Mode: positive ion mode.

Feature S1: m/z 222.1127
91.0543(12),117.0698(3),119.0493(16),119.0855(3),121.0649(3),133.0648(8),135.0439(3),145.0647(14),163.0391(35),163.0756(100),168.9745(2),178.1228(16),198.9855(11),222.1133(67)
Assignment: Ion formula C12H16NO3+; adduct and structure open. (p = 0.98). Retention time: 0.8 min.
Annotated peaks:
91.0543 C7H7+
119.0493 C8H7O+
133.0648 C9H9O+ (loss of C3H7NO2)
145.0647 C10H9O+ (loss of C2H7NO2)
163.0391 C9H7O3+ (loss of C3H9N)
163.0756 C10H11O2+ (loss of C2H5NO)
178.1228 C11H16NO+ (loss of CO2)
222.1133 precursor

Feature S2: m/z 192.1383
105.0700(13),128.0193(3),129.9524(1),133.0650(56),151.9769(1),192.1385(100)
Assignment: Ion formula C12H18NO+; adduct and structure open. (p = 1.00). Retention time: 0.8 min.
Structure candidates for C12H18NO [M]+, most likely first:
trimethyl-[2-(4-methylphenyl)-2-oxoethyl]azanium, Cc1ccc(C(=O)C[N+](C)(C)C)cc1, p=0.25
not listed, p=0.75
Annotated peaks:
105.0700 C8H9+ (loss of C4H9NO)
133.0650 C9H9O+ (loss of C3H9N)
192.1385 precursor

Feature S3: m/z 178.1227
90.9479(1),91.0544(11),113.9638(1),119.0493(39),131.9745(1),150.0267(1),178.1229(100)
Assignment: Ion formula C11H16NO+; adduct and structure open. (p = 1.00). Retention time: 0.8 min.
Structure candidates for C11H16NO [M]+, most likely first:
trimethyl(phenacyl)azanium, C[N+](C)(C)CC(=O)c1ccccc1, p=0.21
not listed, p=0.79
Annotated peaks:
91.0544 C7H7+ (loss of C4H9NO)
119.0493 C8H7O+ (loss of C3H9N)
178.1229 precursor

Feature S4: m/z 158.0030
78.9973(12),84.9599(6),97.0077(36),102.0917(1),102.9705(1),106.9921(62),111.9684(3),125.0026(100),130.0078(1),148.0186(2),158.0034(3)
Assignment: No confident match or formula. Retention time: 0.9 min.

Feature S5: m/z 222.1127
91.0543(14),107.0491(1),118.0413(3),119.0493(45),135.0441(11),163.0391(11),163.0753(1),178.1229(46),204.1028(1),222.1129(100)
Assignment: Ion formula C12H16NO3+; adduct and structure open. (p = 1.00). Retention time: 0.9 min.
Annotated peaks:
91.0543 C7H7+
119.0493 C8H7O+
135.0441 C8H7O2+ (loss of C4H9NO)
163.0391 C9H7O3+ (loss of C3H9N)
178.1229 C11H16NO+ (loss of CO2)
222.1129 precursor

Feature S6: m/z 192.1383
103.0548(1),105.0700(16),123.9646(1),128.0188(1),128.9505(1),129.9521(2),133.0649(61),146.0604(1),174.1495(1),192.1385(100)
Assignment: Ion formula C12H18NO+; adduct and structure open. (p = 1.00). Retention time: 0.9 min.
Structure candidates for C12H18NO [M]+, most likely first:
(4-acetylphenyl)methyl-trimethylazanium, CC(=O)c1ccc(C[N+](C)(C)C)cc1, p=0.46
trimethyl-(2-oxo-3-phenylpropyl)azanium, C[N+](C)(C)CC(=O)Cc1ccccc1, p=0.06
trimethyl-(2-oxo-1-phenylpropyl)azanium, CC(=O)C(c1ccccc1)[N+](C)(C)C, p=0.05
not listed, p=0.43
Annotated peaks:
105.0700 C8H9+ (loss of C4H9NO)
133.0649 C9H9O+ (loss of C3H9N)
192.1385 precursor

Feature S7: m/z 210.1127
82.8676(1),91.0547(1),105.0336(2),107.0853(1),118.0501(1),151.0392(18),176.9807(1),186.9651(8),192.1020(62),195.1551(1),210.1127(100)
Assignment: Ion formula C11H16NO3+; adduct and structure open. (p = 1.00). Retention time: 0.9 min.
Annotated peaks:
151.0392 C8H7O3+ (loss of C3H9N)
192.1020 C11H14NO2+ (loss of H2O)
210.1127 precursor

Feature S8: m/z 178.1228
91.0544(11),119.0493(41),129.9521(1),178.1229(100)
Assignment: Ion formula C11H16NO+; adduct and structure open. (p = 0.99). Retention time: 0.9 min.
Annotated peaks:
91.0544 C7H7+ (loss of C4H9NO)
119.0493 C8H7O+ (loss of C3H9N)
178.1229 precursor

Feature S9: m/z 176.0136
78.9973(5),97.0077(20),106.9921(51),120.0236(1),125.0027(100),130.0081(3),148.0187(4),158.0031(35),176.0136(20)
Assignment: Unknown. Retention time: 0.9 min.

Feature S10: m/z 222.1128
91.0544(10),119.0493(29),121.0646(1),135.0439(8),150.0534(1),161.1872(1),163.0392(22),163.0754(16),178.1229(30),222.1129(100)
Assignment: Ion formula C12H16NO3+; adduct and structure open. (p = 1.00). Retention time: 0.9 min.
Annotated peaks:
91.0544 C7H7+
119.0493 C8H7O+
135.0439 C8H7O2+ (loss of C4H9NO)
163.0392 C9H7O3+ (loss of C3H9N)
163.0754 C10H11O2+ (loss of C2H5NO)
178.1229 C11H16NO+ (loss of CO2)
222.1129 precursor

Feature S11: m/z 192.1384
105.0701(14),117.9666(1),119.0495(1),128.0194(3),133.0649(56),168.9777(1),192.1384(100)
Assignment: Ion formula C12H18NO+; adduct and structure open. (p = 0.91). Retention time: 1.0 min.
Annotated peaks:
105.0701 C8H9+ (loss of C4H9NO)
133.0649 C9H9O+ (loss of C3H9N)
192.1384 precursor

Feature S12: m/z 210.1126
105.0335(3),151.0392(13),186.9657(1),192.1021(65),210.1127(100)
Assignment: Ion formula C11H16NO3+; adduct and structure open. (p = 1.00). Retention time: 1.0 min.
Annotated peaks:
105.0335 C7H5O+
151.0392 C8H7O3+ (loss of C3H9N)
192.1021 C11H14NO2+ (loss of H2O)
210.1127 precursor

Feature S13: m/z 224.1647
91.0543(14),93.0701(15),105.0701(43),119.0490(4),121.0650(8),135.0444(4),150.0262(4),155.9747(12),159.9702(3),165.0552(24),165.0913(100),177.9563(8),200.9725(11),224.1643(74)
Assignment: Ion formula C13H22NO2+; adduct and structure open. (p = 1.00). Retention time: 1.0 min.
Annotated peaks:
91.0543 C7H7+
93.0701 C7H9+
105.0701 C8H9+
121.0650 C8H9O+
165.0913 C10H13O2+ (loss of C3H9N)
224.1643 precursor

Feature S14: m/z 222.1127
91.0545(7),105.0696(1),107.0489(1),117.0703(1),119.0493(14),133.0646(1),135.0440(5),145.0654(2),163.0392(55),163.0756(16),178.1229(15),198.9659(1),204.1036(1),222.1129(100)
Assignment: Ion formula C12H16NO3+; adduct and structure open. (p = 0.98). Retention time: 1.0 min.
Annotated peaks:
91.0545 C7H7+
119.0493 C8H7O+
135.0440 C8H7O2+ (loss of C4H9NO)
163.0392 C9H7O3+ (loss of C3H9N)
163.0756 C10H11O2+ (loss of C2H5NO)
178.1229 C11H16NO+ (loss of CO2)
222.1129 precursor

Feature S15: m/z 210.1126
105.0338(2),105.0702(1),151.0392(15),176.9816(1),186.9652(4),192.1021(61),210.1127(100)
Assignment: Ion formula C11H16NO3+; adduct and structure open. (p = 1.00). Retention time: 1.1 min.
Annotated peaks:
151.0392 C8H7O3+ (loss of C3H9N)
192.1021 C11H14NO2+ (loss of H2O)
210.1127 precursor

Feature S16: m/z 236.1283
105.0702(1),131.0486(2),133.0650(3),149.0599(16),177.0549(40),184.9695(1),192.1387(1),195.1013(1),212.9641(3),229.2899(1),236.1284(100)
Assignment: Ion formula C13H18NO3+; adduct and structure open. (p = 1.00). Retention time: 1.1 min.
Annotated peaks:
131.0486 C9H7O+
133.0650 C9H9O+
149.0599 C9H9O2+ (loss of C4H9NO)
177.0549 C10H9O3+ (loss of C3H9N)
236.1284 precursor

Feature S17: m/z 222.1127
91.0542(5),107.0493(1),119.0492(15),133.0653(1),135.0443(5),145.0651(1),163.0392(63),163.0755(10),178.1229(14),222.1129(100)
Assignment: Ion formula C12H16NO3+; adduct and structure open. (p = 0.98). Retention time: 1.1 min.
Annotated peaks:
91.0542 C7H7+
119.0492 C8H7O+
135.0443 C8H7O2+ (loss of C4H9NO)
163.0392 C9H7O3+ (loss of C3H9N)
163.0755 C10H11O2+ (loss of C2H5NO)
178.1229 C11H16NO+ (loss of CO2)
222.1129 precursor

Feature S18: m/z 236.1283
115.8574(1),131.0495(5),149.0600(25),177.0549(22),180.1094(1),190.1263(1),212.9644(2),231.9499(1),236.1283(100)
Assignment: Ion formula C13H18NO3+; adduct and structure open. (p = 1.00). Retention time: 1.2 min.
Annotated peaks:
131.0495 C9H7O+
149.0600 C9H9O2+ (loss of C4H9NO)
177.0549 C10H9O3+ (loss of C3H9N)
236.1283 precursor

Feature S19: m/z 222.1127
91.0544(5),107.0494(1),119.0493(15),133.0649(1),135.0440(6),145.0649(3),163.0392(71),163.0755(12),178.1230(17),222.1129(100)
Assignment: Ion formula C12H16NO3+; adduct and structure open. (p = 0.98). Retention time: 1.2 min.
Annotated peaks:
91.0544 C7H7+
119.0493 C8H7O+
135.0440 C8H7O2+ (loss of C4H9NO)
145.0649 C10H9O+ (loss of C2H7NO2)
163.0392 C9H7O3+ (loss of C3H9N)
163.0755 C10H11O2+ (loss of C2H5NO)
178.1230 C11H16NO+ (loss of CO2)
222.1129 precursor

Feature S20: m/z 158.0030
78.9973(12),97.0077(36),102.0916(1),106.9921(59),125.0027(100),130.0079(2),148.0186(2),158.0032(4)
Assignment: Unassigned. Retention time: 1.3 min.

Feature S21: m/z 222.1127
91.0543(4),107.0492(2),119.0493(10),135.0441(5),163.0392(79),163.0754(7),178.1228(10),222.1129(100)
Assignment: Ion formula C12H16NO3+; adduct and structure open. (p = 0.99). Retention time: 1.3 min.
Annotated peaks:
91.0543 C7H7+
119.0493 C8H7O+
135.0441 C8H7O2+ (loss of C4H9NO)
163.0392 C9H7O3+ (loss of C3H9N)
163.0754 C10H11O2+ (loss of C2H5NO)
178.1228 C11H16NO+ (loss of CO2)
222.1129 precursor

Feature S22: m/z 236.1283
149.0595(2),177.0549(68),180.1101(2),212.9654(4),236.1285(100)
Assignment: Ion formula C13H18NO3+; adduct and structure open. (p = 0.98). Retention time: 1.5 min.
Annotated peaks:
177.0549 C10H9O3+ (loss of C3H9N)
236.1285 precursor

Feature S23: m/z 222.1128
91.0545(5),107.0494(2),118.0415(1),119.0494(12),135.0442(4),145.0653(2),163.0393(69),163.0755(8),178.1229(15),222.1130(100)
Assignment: Ion formula C12H16NO3+; adduct and structure open. (p = 0.98). Retention time: 1.5 min.
Annotated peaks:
91.0545 C7H7+
119.0494 C8H7O+
135.0442 C8H7O2+ (loss of C4H9NO)
163.0393 C9H7O3+ (loss of C3H9N)
163.0755 C10H11O2+ (loss of C2H5NO)
178.1229 C11H16NO+ (loss of CO2)
222.1130 precursor

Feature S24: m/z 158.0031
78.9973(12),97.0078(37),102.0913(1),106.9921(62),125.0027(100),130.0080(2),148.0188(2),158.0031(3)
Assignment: Unassigned. Retention time: 1.5 min.

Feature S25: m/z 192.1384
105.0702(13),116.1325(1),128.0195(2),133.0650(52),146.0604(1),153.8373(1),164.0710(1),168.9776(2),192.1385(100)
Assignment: Ion formula C12H18NO+; adduct and structure open. (p = 0.91). Retention time: 1.5 min.
Annotated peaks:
105.0702 C8H9+ (loss of C4H9NO)
133.0650 C9H9O+ (loss of C3H9N)
192.1385 precursor

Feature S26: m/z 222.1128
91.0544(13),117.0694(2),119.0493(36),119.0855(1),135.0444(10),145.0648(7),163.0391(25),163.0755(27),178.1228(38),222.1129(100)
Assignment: Ion formula C12H16NO3+; adduct and structure open. (p = 0.98). Retention time: 1.6 min.
Annotated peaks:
91.0544 C7H7+
117.0694 C9H9+
119.0493 C8H7O+
135.0444 C8H7O2+ (loss of C4H9NO)
145.0648 C10H9O+ (loss of C2H7NO2)
163.0391 C9H7O3+ (loss of C3H9N)
163.0755 C10H11O2+ (loss of C2H5NO)
178.1228 C11H16NO+ (loss of CO2)
222.1129 precursor

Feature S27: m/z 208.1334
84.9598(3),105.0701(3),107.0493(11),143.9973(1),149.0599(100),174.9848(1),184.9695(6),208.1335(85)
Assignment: Ion formula C12H18NO2+; adduct and structure open. (p = 1.00). Retention time: 1.6 min.
Annotated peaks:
107.0493 C7H7O+
149.0599 C9H9O2+ (loss of C3H9N)
208.1335 precursor

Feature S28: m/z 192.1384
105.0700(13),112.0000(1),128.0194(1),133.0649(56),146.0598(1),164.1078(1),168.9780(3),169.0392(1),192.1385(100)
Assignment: Ion formula C12H18NO+; adduct and structure open. (p = 1.00). Retention time: 1.6 min.
Structure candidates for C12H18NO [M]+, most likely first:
trimethyl-[2-(4-methylphenyl)-2-oxoethyl]azanium, Cc1ccc(C(=O)C[N+](C)(C)C)cc1, p=0.32
not listed, p=0.68
Annotated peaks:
105.0700 C8H9+ (loss of C4H9NO)
133.0649 C9H9O+ (loss of C3H9N)
192.1385 precursor

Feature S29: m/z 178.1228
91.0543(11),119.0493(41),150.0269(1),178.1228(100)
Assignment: Ion formula C11H16NO+; adduct and structure open. (p = 0.99). Retention time: 1.6 min.
Annotated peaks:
91.0543 C7H7+ (loss of C4H9NO)
119.0493 C8H7O+ (loss of C3H9N)
178.1228 precursor

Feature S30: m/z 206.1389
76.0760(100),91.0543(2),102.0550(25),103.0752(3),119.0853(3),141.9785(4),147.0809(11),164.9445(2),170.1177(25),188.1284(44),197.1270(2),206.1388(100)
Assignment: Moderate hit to Dexpanthenol, CC(C)(CO)C(O)C(=O)NCCCO; C9H19NO4 as [M+H]+. The formula is firmer than the structure. Retention time: 1.7 min.
Annotated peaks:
76.0760 C3H10NO+
102.0550 C4H8NO2+
103.0752 C5H11O2+
170.1177 C9H16NO2+ (loss of 2 H2O)
188.1284 C9H18NO3+ (loss of H2O)
206.1388 precursor

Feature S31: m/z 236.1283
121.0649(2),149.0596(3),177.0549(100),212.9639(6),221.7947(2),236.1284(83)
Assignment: Ion formula C13H18NO3+; adduct and structure open. (p = 0.98). Retention time: 1.7 min.
Annotated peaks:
177.0549 C10H9O3+ (loss of C3H9N)
236.1284 precursor

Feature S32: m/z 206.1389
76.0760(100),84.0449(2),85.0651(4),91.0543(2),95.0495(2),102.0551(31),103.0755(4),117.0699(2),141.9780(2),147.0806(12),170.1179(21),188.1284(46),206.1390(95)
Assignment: Putatively Dexpanthenol (C9H19NO4, [M+H]+): C(CO)CNC(=O)C(O)C(C)(C)CO. Retention time: 1.7 min.
Annotated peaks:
76.0760 C3H10NO+
84.0449 C4H6NO+
85.0651 C5H9O+
95.0495 C6H7O+
102.0551 C4H8NO2+ (*C(=O)NCCCO)
103.0755 C5H11O2+ (*C(O)C(C)(C)CO)
170.1179 C9H16NO2+ (loss of 2 H2O)
188.1284 C9H18NO3+ (loss of H2O)
206.1390 precursor

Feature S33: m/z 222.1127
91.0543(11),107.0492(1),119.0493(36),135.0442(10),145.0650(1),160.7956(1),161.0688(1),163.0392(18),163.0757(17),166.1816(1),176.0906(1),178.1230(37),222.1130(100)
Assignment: Ion formula C12H16NO3+; adduct and structure open. (p = 1.00). Retention time: 1.8 min.
Annotated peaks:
91.0543 C7H7+
119.0493 C8H7O+
135.0442 C8H7O2+ (loss of C4H9NO)
163.0392 C9H7O3+ (loss of C3H9N)
163.0757 C10H11O2+ (loss of C2H5NO)
178.1230 C11H16NO+ (loss of CO2)
222.1130 precursor

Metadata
Instrument: Q-Exactive
Run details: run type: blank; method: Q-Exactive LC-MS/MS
Title: DOM Scripps Pier - 02162016
